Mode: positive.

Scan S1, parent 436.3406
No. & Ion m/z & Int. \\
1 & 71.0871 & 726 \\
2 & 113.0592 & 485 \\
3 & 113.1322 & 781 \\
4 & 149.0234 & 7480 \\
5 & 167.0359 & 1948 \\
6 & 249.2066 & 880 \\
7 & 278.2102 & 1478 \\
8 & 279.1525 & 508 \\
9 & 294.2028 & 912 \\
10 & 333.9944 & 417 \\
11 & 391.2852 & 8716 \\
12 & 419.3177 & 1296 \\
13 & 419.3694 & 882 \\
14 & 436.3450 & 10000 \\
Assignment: Fragments: 419.3177 C26H43O4+, 391.2852 C24H39O4+, 278.2102 C17H28NO2+, 249.2066 C13H29O4+, 149.0234 C8H5O3+, 113.1322 C8H17+. Likely formula C26H42O4 ([M+NH4]+, ion C26H46NO4+). Class: Benzene and substituted derivatives. Retention 4.2 min.

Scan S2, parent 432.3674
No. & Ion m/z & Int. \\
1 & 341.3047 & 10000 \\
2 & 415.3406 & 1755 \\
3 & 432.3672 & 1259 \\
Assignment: Likely formula C24H46O5 ([M+NH4]+, ion C24H50NO5+). Retention 4.4 min.

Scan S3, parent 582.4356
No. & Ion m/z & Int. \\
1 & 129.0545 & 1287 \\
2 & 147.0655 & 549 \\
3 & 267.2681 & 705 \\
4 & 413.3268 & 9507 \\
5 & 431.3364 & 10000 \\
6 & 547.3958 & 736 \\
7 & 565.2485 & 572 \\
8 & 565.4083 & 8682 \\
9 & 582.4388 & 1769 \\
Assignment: Tentative composition C33H60NO7+. Retention 4.9 min.

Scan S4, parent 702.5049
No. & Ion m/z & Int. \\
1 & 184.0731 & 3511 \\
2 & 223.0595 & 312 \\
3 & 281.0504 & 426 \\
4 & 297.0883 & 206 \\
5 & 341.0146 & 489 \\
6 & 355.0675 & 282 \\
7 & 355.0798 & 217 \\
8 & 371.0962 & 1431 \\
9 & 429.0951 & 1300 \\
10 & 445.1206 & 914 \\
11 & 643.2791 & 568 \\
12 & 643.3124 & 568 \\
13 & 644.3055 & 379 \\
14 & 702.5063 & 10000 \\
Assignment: Assigned ions: 297.0883 C14H18O5P+, 223.0595 C11H11O5+, 184.0731 C5H15NO4P+. [M+H]+ of PC 30:2, C38H72NO8P (rule-based lipid annotation). Sum composition; the individual chains are not resolved. Retention 5.1 min.

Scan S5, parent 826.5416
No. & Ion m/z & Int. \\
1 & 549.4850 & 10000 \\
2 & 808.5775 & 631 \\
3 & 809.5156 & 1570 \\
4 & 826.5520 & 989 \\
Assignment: Lipid PI 32:1 (C41H77O13P, [M+NH4]+); chains and positions are not fixed. Retention 5.1 min.

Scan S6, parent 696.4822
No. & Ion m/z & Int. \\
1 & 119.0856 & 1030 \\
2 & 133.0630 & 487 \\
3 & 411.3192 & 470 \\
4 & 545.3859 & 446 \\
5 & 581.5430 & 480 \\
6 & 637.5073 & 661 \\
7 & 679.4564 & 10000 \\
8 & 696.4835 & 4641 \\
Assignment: Fragments: 679.4564 C37H68NaO7S+, 119.0856 C9H11+. C37H71NNaO7S+ fits the precursor and fragments; [M+Na]+ of C37H71NO7S. Structure not assigned. Retention 5.6 min.

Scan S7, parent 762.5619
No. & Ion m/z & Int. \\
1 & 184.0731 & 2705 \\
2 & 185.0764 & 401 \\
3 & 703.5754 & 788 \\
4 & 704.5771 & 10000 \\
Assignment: Unknown. Retention 5.9 min.

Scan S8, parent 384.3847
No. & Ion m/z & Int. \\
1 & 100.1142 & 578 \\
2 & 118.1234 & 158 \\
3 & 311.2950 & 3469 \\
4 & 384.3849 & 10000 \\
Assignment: Main product ions: 311.2950 C20H39O2+, 118.1234 C6H16NO+. Ion formula C24H50NO2+; adduct and structure open. Retention 6.3 min.

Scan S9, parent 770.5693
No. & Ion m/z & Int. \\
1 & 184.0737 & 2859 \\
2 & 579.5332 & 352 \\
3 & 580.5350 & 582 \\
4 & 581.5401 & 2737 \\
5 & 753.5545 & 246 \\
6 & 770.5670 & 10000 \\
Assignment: Assigned ions: 579.5332 C37H71O4+, 184.0737 C5H15NO4P+. Precursor ion composition C43H81NO8P+; no structure assigned. Retention 6.3 min.

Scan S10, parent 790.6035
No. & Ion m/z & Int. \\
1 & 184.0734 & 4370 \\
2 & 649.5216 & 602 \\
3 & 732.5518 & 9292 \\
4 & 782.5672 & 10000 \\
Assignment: Unassigned. Retention 6.3 min.

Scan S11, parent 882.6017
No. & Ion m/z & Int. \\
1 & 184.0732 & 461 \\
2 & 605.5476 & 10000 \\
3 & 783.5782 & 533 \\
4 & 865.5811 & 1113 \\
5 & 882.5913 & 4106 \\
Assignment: PI 36:1, C45H85O13P, [M+NH4]+; phosphatidylinositol by its class-specific fragments. Retention 6.3 min.

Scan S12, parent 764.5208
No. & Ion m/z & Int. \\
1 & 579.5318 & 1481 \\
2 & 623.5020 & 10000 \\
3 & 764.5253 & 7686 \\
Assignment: PE 38:6, C43H74NO8P, [M+H]+; phosphatidylethanolamine by its class-specific fragments. Retention 6.4 min.

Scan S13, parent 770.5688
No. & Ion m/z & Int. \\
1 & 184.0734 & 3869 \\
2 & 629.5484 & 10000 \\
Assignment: Ion formula C43H81NO8P+; adduct and structure open. Retention 7.3 min.

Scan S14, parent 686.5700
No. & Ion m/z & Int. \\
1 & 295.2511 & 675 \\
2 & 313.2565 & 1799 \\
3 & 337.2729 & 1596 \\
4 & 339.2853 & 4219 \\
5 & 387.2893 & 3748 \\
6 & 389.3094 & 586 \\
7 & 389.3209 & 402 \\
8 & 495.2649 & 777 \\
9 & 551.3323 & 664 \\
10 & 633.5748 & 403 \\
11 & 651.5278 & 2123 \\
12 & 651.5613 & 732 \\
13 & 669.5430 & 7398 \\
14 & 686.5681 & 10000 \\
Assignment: Likely formula C43H72O5 ([M+NH4]+, ion C43H76NO5+). Retention 7.7 min.

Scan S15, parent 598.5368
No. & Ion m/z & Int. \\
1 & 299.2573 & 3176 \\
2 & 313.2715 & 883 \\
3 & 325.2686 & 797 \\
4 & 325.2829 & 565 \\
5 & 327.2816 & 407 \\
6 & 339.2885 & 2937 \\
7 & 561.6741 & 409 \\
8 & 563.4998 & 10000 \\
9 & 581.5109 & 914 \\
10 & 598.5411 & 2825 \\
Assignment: Lipid: DG 15:0_18:1 (C36H68O5, [M+NH4]+). Retention 7.8 min.

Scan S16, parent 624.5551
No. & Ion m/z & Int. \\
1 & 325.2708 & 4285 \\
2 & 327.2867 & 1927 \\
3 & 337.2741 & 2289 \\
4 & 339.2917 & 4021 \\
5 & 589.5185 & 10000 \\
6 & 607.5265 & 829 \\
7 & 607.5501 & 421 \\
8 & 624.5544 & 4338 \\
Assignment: Main product ions: 589.5185 C38H69O4+, 339.2917 C21H39O3+, 337.2741 C21H37O3+. Likely formula C38H70O5 ([M+NH4]+, ion C38H74NO5+). Class: Glycerolipids. Retention 7.9 min.

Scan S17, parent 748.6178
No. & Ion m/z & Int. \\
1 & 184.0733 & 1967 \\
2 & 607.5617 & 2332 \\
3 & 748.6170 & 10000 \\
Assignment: Level 3: PC O-34:0 | C42H86NO7P | [M+H]+. Retention 7.9 min.

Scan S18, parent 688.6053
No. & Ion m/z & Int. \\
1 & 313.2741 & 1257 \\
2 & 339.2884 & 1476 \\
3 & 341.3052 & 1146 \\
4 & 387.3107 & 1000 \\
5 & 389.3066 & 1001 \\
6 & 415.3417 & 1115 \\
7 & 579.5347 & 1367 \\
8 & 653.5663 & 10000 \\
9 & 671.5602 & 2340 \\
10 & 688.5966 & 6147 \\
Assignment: Unknown. Retention 8.0 min.

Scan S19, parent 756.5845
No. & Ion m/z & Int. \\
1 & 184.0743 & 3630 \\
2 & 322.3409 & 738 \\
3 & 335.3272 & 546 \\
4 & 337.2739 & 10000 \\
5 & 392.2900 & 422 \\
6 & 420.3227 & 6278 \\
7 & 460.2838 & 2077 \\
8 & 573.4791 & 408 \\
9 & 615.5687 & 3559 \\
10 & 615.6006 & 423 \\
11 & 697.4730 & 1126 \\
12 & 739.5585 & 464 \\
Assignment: Main product ions: 420.3227 C22H47NO4P+, 337.2739 C21H37O3+. Ion formula C43H83NO7P+; adduct and structure open. Class: Glycerophospholipids. Retention 8.1 min.

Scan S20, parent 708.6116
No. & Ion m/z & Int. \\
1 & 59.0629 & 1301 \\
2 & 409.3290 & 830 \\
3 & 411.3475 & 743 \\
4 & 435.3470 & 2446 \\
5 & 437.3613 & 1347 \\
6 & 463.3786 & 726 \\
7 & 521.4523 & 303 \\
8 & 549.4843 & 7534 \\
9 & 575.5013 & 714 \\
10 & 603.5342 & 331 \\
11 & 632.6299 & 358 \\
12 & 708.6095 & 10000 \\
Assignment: Main product ions: 603.5342 C39H71O4+, 575.5013 C37H67O4+, 463.3786 C29H51O4+, 437.3613 C27H49O4+, 435.3470 C27H47O4+, 411.3475 C25H47O4+. [M+NH4]+ of TG 40:2, C43H78O6 (rule-based lipid annotation). Retention 9.1 min.

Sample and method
Sample origin: Homo sapiens
This injection: clinical group: healthy control; material: fasted plasma; method: positive mode QTOF
Study: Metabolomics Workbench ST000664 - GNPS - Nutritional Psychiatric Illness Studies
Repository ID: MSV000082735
